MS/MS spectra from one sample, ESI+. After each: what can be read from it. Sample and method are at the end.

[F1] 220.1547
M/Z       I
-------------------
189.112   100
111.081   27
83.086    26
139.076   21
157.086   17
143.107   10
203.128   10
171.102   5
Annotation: Ion C10H22NO4+, likely [M+NH4]+ of C10H18O4; structure open. Likely class: Fatty Acyls. tR 8.3 min.
Structure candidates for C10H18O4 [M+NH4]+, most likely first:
- Dimethyl suberate, COC(=O)CCCCCCC(=O)OC: 0.43
- COC(=O)CCCCCCCC(=O)O: 0.04
- Sebacic acid, O=C(O)CCCCCCCCC(=O)O: 0.03
- none of these: 0.50
Assigned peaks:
- 83.086 C6H11+
- 111.081 C7H11O+
- 139.076 C8H11O2+
- 143.107 C8H15O2+
- 157.086 C8H13O3+
- 171.102 C9H15O3+
- 189.112 C9H17O4+
- 203.128 C10H19O4+

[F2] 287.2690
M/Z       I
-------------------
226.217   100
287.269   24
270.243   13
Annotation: Ion C16H35N2O2+, likely [M+H]+ of C16H34N2O2; structure open. tR 8.3 min.
Structure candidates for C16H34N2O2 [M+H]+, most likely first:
- N-[2-(2-hydroxyethylamino)ethyl]dodecanamide, CCCCCCCCCCCC(=O)NCCNCCO: 0.46
- none of these: 0.54
Assigned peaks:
- 226.217 C14H28NO+
- 270.243 C16H32NO2+
- 287.269 C16H35N2O2+ precursor

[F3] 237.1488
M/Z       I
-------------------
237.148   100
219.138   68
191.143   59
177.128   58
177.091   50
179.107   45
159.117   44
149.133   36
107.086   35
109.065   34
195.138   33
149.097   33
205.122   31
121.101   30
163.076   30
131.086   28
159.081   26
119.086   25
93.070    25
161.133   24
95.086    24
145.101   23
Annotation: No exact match. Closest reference: Walleminone, C=C1CC(O)C(O)C(C)C(=O)CC2C1CC2(C)C ([M+H-H2O]+ 235.1693), shifted by +1.9793 (+O -CH2). Ion formula C14H21O3+. The formula is firmer than the structure. tR 8.3 min.
Assigned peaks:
- 93.070 C7H9+
- 95.086 C7H11+
- 107.086 C8H11+
- 109.065 C7H9O+
- 119.086 C9H11+
- 121.101 C9H13+
- 131.086 C10H11+
- 145.101 C11H13+
- 149.097 C10H13O+
- 159.081 C11H11O+
- 159.117 C12H15+
- 161.133 C12H17+
- 163.076 C10H11O2+
- 177.091 C11H13O2+
- 177.128 C12H17O+
- 179.107 C11H15O2+
- 191.143 C13H19O+
- 219.138 C14H19O2+
- 237.148 C14H21O3+ precursor

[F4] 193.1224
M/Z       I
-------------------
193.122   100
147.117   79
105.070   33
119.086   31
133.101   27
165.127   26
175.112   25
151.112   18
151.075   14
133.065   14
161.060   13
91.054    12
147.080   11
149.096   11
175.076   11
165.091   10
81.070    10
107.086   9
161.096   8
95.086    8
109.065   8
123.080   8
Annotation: Composition C12H17O2+; not identified further. tR 8.4 min.
Assigned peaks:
- 81.070 C6H9+
- 91.054 C7H7+
- 95.086 C7H11+
- 105.070 C8H9+
- 107.086 C8H11+
- 109.065 C7H9O+
- 119.086 C9H11+
- 123.080 C8H11O+
- 133.065 C9H9O+
- 133.101 C10H13+
- 147.080 C10H11O+
- 147.117 C11H15+
- 149.096 C10H13O+
- 151.075 C9H11O2+
- 151.112 C10H15O+
- 161.096 C11H13O+
- 165.091 C10H13O2+
- 165.127 C11H17O+
- 175.112 C12H15O+
- 193.122 C12H17O2+ precursor

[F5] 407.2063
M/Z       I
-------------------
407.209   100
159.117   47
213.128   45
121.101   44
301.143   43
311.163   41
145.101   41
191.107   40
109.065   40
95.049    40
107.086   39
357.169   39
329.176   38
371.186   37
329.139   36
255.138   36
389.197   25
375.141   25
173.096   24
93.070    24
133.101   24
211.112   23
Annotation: Ion C22H31O7+, likely [M+H]+ of C22H30O7; structure open. Likely class: Prenol lipids. tR 8.4 min.
Structure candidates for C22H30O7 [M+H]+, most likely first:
- COC1=C(C)C2(O)CC(=O)OC3CC4C(C)CC(O)C(=O)C4(C)C(C)(C1=O)C32C: 0.07
- Picrasin E, COC1=CC(C)C2CC3OC(=O)CC4(O)C(C)C5OCOC5C(C2(C)C1=O)C34C: 0.04
- COC1=CC(C)C2CC3OC(=O)CC4C(C)(O)C5OCOC5C(C2(C)C1=O)C34C: 0.04
- none of these: 0.85
Assigned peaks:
- 93.070 C7H9+
- 95.049 C6H7O+
- 107.086 C8H11+
- 109.065 C7H9O+
- 121.101 C9H13+
- 133.101 C10H13+
- 145.101 C11H13+
- 159.117 C12H15+
- 173.096 C12H13O+
- 191.107 C12H15O2+
- 211.112 C15H15O+
- 213.128 C15H17O+
- 255.138 C17H19O2+
- 301.143 C18H21O4+
- 329.139 C19H21O5+
- 329.176 C20H25O4+
- 357.169 C21H25O5+
- 371.186 C22H27O5+
- 389.197 C22H29O6+
- 407.209 C22H31O7+ precursor

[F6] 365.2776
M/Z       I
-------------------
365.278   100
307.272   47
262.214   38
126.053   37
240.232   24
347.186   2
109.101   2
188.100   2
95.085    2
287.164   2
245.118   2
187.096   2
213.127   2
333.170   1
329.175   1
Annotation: [M+Na]+ of C19H38N2O3: Lauramidopropyl betaine, CCCCCCCCCCCC(=O)NCCC[N+](C)(C)CC(=O)[O-], or an isomer much like it. Likely class: Carboxylic acids and derivatives. tR 8.6 min.
Structure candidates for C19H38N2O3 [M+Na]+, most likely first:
- Lauramidopropyl betaine, CCCCCCCCCCCC(=O)NCCC[N+](C)(C)CC(=O)[O-]: 0.91
- none of these: 0.09
Assigned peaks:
- 109.101 C8H13+
- 126.053 C4H9NNaO2+
- 240.232 C15H30NO+
- 262.214 C15H29NNaO+
- 307.272 C17H36N2NaO+
- 365.278 C19H38N2NaO3+ precursor

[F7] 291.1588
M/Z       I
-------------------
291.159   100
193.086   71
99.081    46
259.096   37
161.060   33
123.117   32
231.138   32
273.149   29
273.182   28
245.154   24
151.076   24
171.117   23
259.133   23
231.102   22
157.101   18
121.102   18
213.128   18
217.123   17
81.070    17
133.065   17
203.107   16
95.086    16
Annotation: Composition C17H23O4+; not identified further. tR 8.9 min.
Assigned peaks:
- 81.070 C6H9+
- 95.086 C7H11+
- 99.081 C6H11O+
- 121.102 C9H13+
- 123.117 C9H15+
- 133.065 C9H9O+
- 151.076 C9H11O2+
- 157.101 C12H13+
- 161.060 C10H9O2+
- 171.117 C13H15+
- 193.086 C11H13O3+
- 203.107 C13H15O2+
- 213.128 C15H17O+
- 217.123 C14H17O2+
- 231.102 C14H15O3+
- 231.138 C15H19O2+
- 245.154 C16H21O2+
- 259.133 C16H19O3+
- 273.149 C17H21O3+
- 291.159 C17H23O4+ precursor

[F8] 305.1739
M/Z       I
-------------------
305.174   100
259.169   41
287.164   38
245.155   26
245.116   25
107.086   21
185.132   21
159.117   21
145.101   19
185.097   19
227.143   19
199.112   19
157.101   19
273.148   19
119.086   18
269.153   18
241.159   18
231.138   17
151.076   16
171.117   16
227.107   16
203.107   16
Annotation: Level 3: related to the [M+H]+ ion of parthenolide, C=C1C(=O)OC2C1CCC(C)=CCCC1(C)OC21, with +C3H4O (+56.0262 Da). Formula C18H24O4, [M+H]+. The scaffold is a hypothesis. tR 9.0 min.
Assigned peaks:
- 107.086 C8H11+
- 119.086 C9H11+
- 145.101 C11H13+
- 151.076 C9H11O2+
- 157.101 C12H13+
- 159.117 C12H15+
- 171.117 C13H15+
- 185.097 C13H13O+
- 185.132 C14H17+
- 199.112 C14H15O+
- 203.107 C13H15O2+
- 227.107 C15H15O2+
- 227.143 C16H19O+
- 231.138 C15H19O2+
- 241.159 C17H21O+
- 245.155 C16H21O2+
- 259.169 C17H23O2+
- 269.153 C18H21O2+
- 287.164 C18H23O3+
- 305.174 C18H25O4+ precursor

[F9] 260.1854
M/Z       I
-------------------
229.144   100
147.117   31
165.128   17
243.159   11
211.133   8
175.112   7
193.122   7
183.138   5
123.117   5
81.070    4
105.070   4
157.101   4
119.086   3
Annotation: Composition C13H26NO4+; not identified further. tR 9.0 min.
Assigned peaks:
- 81.070 C6H9+
- 123.117 C9H15+
- 147.117 C11H15+
- 165.128 C11H17O+
- 175.112 C12H15O+
- 183.138 C11H19O2+
- 193.122 C12H17O2+
- 211.133 C12H19O3+
- 229.144 C12H21O4+
- 243.159 C13H23O4+

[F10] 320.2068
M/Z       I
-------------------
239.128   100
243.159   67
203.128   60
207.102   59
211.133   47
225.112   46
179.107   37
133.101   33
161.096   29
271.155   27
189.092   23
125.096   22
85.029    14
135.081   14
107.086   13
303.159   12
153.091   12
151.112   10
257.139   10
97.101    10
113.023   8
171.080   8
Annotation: Ion C15H30NO6+, likely [M+NH4]+ of C15H26O6; structure open. tR 9.0 min.
Assigned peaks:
- 85.029 C4H5O2+
- 97.101 C7H13+
- 107.086 C8H11+
- 113.023 C5H5O3+
- 125.096 C8H13O+
- 133.101 C10H13+
- 135.081 C9H11O+
- 151.112 C10H15O+
- 153.091 C9H13O2+
- 161.096 C11H13O+
- 171.080 C12H11O+
- 189.092 C12H13O2+
- 203.128 C10H19O4+
- 207.102 C12H15O3+
- 211.133 C12H19O3+
- 225.112 C12H17O4+
- 239.128 C13H19O4+
- 243.159 C13H23O4+
- 257.139 C13H21O5+
- 271.155 C14H23O5+

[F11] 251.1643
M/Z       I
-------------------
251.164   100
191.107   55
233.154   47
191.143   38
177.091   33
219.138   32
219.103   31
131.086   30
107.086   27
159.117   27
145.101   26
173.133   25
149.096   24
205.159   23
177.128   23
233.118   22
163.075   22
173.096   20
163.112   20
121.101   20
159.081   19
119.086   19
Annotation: Ion C15H23O3+, likely [M+H]+ of C15H22O3; structure open. tR 9.1 min.
Assigned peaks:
- 107.086 C8H11+
- 119.086 C9H11+
- 121.101 C9H13+
- 131.086 C10H11+
- 145.101 C11H13+
- 149.096 C10H13O+
- 159.117 C12H15+
- 163.075 C10H11O2+
- 163.112 C11H15O+
- 173.096 C12H13O+
- 173.133 C13H17+
- 177.091 C11H13O2+
- 177.128 C12H17O+
- 191.107 C12H15O2+
- 191.143 C13H19O+
- 205.159 C14H21O+
- 219.138 C14H19O2+
- 233.154 C15H21O2+
- 251.164 C15H23O3+ precursor

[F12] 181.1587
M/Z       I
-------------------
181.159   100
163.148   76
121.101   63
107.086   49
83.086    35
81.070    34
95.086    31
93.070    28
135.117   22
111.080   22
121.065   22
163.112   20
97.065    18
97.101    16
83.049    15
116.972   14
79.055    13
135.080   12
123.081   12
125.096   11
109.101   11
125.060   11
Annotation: Composition C12H21O+; not identified further. tR 9.1 min.
Assigned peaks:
- 79.055 C6H7+
- 81.070 C6H9+
- 83.049 C5H7O+
- 83.086 C6H11+
- 93.070 C7H9+
- 95.086 C7H11+
- 97.065 C6H9O+
- 97.101 C7H13+
- 107.086 C8H11+
- 109.101 C8H13+
- 111.080 C7H11O+
- 121.101 C9H13+
- 123.081 C8H11O+
- 125.096 C8H13O+
- 135.117 C10H15+
- 163.148 C12H19+
- 181.159 C12H21O+ precursor

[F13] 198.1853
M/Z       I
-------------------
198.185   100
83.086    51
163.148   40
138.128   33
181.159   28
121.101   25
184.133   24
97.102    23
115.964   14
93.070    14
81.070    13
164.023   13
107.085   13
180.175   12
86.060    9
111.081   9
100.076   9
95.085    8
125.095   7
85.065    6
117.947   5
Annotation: Composition C12H24NO+; not identified further. tR 9.2 min.
Assigned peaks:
- 81.070 C6H9+
- 83.086 C6H11+
- 85.065 C5H9O+
- 86.060 C4H8NO+
- 93.070 C7H9+
- 95.085 C7H11+
- 97.102 C7H13+
- 100.076 C5H10NO+
- 107.085 C8H11+
- 111.081 C7H11O+
- 121.101 C9H13+
- 138.128 C9H16N+
- 163.148 C12H19+
- 180.175 C12H22N+
- 181.159 C12H21O+
- 198.185 C12H24NO+ precursor

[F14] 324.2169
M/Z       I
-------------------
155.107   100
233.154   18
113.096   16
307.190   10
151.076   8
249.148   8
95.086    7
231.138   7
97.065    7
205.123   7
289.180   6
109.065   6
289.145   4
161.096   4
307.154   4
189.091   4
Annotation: Composition C18H30NO4+; not identified further. tR 9.3 min.
Assigned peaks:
- 95.086 C7H11+
- 97.065 C6H9O+
- 109.065 C7H9O+
- 113.096 C7H13O+
- 151.076 C9H11O2+
- 155.107 C9H15O2+
- 205.123 C13H17O2+
- 231.138 C15H19O2+
- 233.154 C15H21O2+
- 249.148 C15H21O3+
- 289.180 C18H25O3+
- 307.190 C18H27O4+

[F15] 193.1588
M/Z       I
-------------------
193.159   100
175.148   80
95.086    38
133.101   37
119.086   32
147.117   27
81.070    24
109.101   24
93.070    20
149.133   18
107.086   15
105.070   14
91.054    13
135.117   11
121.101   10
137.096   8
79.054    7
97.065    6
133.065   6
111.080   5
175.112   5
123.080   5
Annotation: Composition C13H21O+; not identified further. May be an in-source fragment. tR 9.4 min.
Assigned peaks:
- 79.054 C6H7+
- 81.070 C6H9+
- 91.054 C7H7+
- 93.070 C7H9+
- 95.086 C7H11+
- 97.065 C6H9O+
- 105.070 C8H9+
- 107.086 C8H11+
- 109.101 C8H13+
- 111.080 C7H11O+
- 119.086 C9H11+
- 121.101 C9H13+
- 123.080 C8H11O+
- 133.101 C10H13+
- 135.117 C10H15+
- 137.096 C9H13O+
- 147.117 C11H15+
- 149.133 C11H17+
- 175.148 C13H19+
- 193.159 C13H21O+ precursor

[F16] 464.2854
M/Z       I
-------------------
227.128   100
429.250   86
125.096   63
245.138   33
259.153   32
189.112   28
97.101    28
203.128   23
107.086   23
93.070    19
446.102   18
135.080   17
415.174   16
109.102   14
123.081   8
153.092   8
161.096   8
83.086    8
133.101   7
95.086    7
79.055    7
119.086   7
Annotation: Ion C22H42NO9+, likely [M+NH4]+ of C22H38O9; structure open. tR 9.4 min.
Structure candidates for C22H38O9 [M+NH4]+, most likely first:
- COC(=O)CCCCCCCC(=O)OCC(O)COC(=O)CCCCCCCC(=O)O (in silico): 0.05
- COC(=O)CCCCCCCC(=O)OC(CO)COC(=O)CCCCCCCC(=O)O (in silico): 0.04
- COC(=O)CCCCCCCC(=O)OCC(CO)OC(=O)CCCCCCCC(=O)O (in silico): 0.04
- none of these: 0.87
Assigned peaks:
- 79.055 C6H7+
- 83.086 C6H11+
- 93.070 C7H9+
- 95.086 C7H11+
- 97.101 C7H13+
- 107.086 C8H11+
- 109.102 C8H13+
- 119.086 C9H11+
- 123.081 C8H11O+
- 125.096 C8H13O+
- 133.101 C10H13+
- 135.080 C9H11O+
- 153.092 C9H13O2+
- 161.096 C11H13O+
- 189.112 C9H17O4+
- 203.128 C10H19O4+
- 227.128 C12H19O4+
- 429.250 C22H37O8+

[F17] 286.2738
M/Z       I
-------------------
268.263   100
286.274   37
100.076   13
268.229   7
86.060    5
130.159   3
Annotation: Ion C17H36NO2+, likely [M+H]+ of C17H35NO2; structure open. tR 9.5 min.
Assigned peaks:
- 86.060 C4H8NO+
- 100.076 C5H10NO+
- 268.263 C17H34NO+
- 286.274 C17H36NO2+ precursor

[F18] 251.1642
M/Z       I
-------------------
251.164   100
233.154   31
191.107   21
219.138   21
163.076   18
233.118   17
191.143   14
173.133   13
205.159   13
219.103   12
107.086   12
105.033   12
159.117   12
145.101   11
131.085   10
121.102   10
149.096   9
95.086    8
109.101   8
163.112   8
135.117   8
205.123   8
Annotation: Composition C15H23O3+; not identified further. tR 9.5 min.
Assigned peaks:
- 95.086 C7H11+
- 105.033 C7H5O+
- 107.086 C8H11+
- 109.101 C8H13+
- 121.102 C9H13+
- 131.085 C10H11+
- 135.117 C10H15+
- 145.101 C11H13+
- 149.096 C10H13O+
- 159.117 C12H15+
- 163.076 C10H11O2+
- 163.112 C11H15O+
- 173.133 C13H17+
- 191.107 C12H15O2+
- 191.143 C13H19O+
- 205.123 C13H17O2+
- 205.159 C14H21O+
- 219.138 C14H19O2+
- 233.154 C15H21O2+
- 251.164 C15H23O3+ precursor

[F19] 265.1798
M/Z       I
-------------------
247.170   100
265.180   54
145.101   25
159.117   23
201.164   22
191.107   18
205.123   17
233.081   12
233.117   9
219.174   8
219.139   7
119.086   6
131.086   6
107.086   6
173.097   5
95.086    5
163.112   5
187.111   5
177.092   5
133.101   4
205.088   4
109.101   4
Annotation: Ion C16H25O3+, likely [M+H]+ of C16H24O3; structure open. tR 9.5 min.
Assigned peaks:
- 95.086 C7H11+
- 107.086 C8H11+
- 109.101 C8H13+
- 119.086 C9H11+
- 131.086 C10H11+
- 133.101 C10H13+
- 145.101 C11H13+
- 159.117 C12H15+
- 163.112 C11H15O+
- 177.092 C11H13O2+
- 187.111 C13H15O+
- 191.107 C12H15O2+
- 201.164 C15H21+
- 205.123 C13H17O2+
- 219.139 C14H19O2+
- 219.174 C15H23O+
- 247.170 C16H23O2+
- 265.180 C16H25O3+ precursor

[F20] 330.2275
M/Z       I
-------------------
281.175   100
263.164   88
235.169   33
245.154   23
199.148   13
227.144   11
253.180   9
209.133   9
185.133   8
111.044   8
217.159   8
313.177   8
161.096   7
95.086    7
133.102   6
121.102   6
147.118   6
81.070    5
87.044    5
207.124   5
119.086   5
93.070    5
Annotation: Ion C17H32NO5+, likely [M+NH4]+ of C17H28O5; structure open. tR 9.5 min.
Assigned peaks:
- 81.070 C6H9+
- 87.044 C4H7O2+
- 93.070 C7H9+
- 95.086 C7H11+
- 111.044 C6H7O2+
- 119.086 C9H11+
- 121.102 C9H13+
- 133.102 C10H13+
- 147.118 C11H15+
- 161.096 C11H13O+
- 185.133 C14H17+
- 199.148 C15H19+
- 207.124 C9H19O5+
- 217.159 C15H21O+
- 227.144 C16H19O+
- 235.169 C15H23O2+
- 245.154 C16H21O2+
- 253.180 C15H25O3+
- 263.164 C16H23O3+
- 281.175 C16H25O4+

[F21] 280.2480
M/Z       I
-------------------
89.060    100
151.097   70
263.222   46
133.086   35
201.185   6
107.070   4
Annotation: Ion C14H34NO4+, likely [M+NH4]+ of C14H30O4; structure open. Likely class: Organooxygen compounds. tR 9.5 min.
Structure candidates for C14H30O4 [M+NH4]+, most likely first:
- 2-[2-(2-octoxyethoxy)ethoxy]ethanol, CCCCCCCCOCCOCCOCCO: 0.43
- none of these: 0.57
Assigned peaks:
- 151.097 C6H15O4+
- 201.185 C12H25O2+
- 263.222 C14H31O4+

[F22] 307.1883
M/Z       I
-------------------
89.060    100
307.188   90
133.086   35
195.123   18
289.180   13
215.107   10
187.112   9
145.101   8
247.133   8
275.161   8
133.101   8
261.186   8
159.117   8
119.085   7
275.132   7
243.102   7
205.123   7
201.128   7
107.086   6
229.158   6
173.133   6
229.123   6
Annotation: Composition C16H28NaO4+; not identified further. This ion alone may not settle the call. tR 9.6 min.
Assigned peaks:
- 107.086 C8H11+
- 119.085 C9H11+
- 133.101 C10H13+
- 145.101 C11H13+
- 159.117 C12H15+
- 173.133 C13H17+
- 187.112 C13H15O+
- 201.128 C14H17O+
- 205.123 C13H17O2+
- 229.158 C16H21O+
- 307.188 C16H28NaO4+ precursor

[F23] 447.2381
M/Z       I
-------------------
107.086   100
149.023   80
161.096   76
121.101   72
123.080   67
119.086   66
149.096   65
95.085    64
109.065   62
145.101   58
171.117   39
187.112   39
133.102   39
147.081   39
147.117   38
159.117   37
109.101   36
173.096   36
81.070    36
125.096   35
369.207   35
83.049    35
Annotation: Composition C25H35O7+; not identified further. tR 9.6 min.
Structure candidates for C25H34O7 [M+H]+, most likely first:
- Atranone B, COC1=C(C(C)C)C2CC=C(C)C3OC(C)(O)C4C(=O)OC(=C(C)CCC2(C)OC1=O)C34: 0.26
- C=C1C2CCC3(C)C(C(C)=O)OC(=O)CC13OC1CC(=O)C(C)(C)C(CC(=O)OC)C12C: 0.07
- Acetylstrophanthidin, CC(=O)OC1CCC2(C=O)C3CCC4(C)C(C5=CC(=O)OC5)CCC4(O)C3CCC2(O)C1: 0.07
- CCC(=O)C=CC=CC(OC(C)=O)C(C=CC=CCC=CCCCC(=O)OC)OC(C)=O: 0.04
- none of these: 0.56
Assigned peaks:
- 81.070 C6H9+
- 83.049 C5H7O+
- 95.085 C7H11+
- 107.086 C8H11+
- 109.065 C7H9O+
- 109.101 C8H13+
- 119.086 C9H11+
- 121.101 C9H13+
- 123.080 C8H11O+
- 125.096 C8H13O+
- 133.102 C10H13+
- 145.101 C11H13+
- 147.081 C10H11O+
- 147.117 C11H15+
- 149.023 C8H5O3+
- 149.096 C10H13O+
- 159.117 C12H15+
- 161.096 C11H13O+
- 171.117 C13H15+
- 173.096 C12H13O+
- 187.112 C13H15O+
- 369.207 C23H29O4+

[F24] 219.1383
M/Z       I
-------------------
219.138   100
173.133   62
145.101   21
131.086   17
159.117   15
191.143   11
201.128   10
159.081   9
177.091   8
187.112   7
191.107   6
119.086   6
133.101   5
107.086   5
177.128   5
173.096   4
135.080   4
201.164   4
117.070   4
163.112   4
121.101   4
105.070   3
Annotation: Composition C14H19O2+; not identified further. tR 9.6 min.
Assigned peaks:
- 105.070 C8H9+
- 107.086 C8H11+
- 117.070 C9H9+
- 119.086 C9H11+
- 121.101 C9H13+
- 131.086 C10H11+
- 133.101 C10H13+
- 135.080 C9H11O+
- 145.101 C11H13+
- 159.081 C11H11O+
- 159.117 C12H15+
- 163.112 C11H15O+
- 173.096 C12H13O+
- 173.133 C13H17+
- 177.091 C11H13O2+
- 177.128 C12H17O+
- 187.112 C13H15O+
- 191.107 C12H15O2+
- 191.143 C13H19O+
- 201.128 C14H17O+
- 219.138 C14H19O2+ precursor

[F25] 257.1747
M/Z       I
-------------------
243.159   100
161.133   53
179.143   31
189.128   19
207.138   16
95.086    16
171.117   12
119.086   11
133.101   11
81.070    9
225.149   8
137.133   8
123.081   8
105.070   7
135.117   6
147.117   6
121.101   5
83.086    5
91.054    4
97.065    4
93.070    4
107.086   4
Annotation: Composition C14H25O4+; not identified further. tR 9.6 min.
Assigned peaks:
- 81.070 C6H9+
- 83.086 C6H11+
- 91.054 C7H7+
- 95.086 C7H11+
- 97.065 C6H9O+
- 105.070 C8H9+
- 119.086 C9H11+
- 121.101 C9H13+
- 123.081 C8H11O+
- 133.101 C10H13+
- 135.117 C10H15+
- 137.133 C10H17+
- 147.117 C11H15+
- 161.133 C12H17+
- 171.117 C13H15+
- 179.143 C12H19O+
- 189.128 C13H17O+
- 207.138 C13H19O2+
- 225.149 C13H21O3+
- 243.159 C13H23O4+

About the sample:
Source given for the study: environmental samples
MS platform: Q-Exactive
Preparation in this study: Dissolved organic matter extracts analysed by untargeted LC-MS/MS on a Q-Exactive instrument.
This injection: material: seawater dissolved organic matter extract; method: Q-Exactive LC-MS/MS
Data set: DOM Scripps Pier - 02162016
Repository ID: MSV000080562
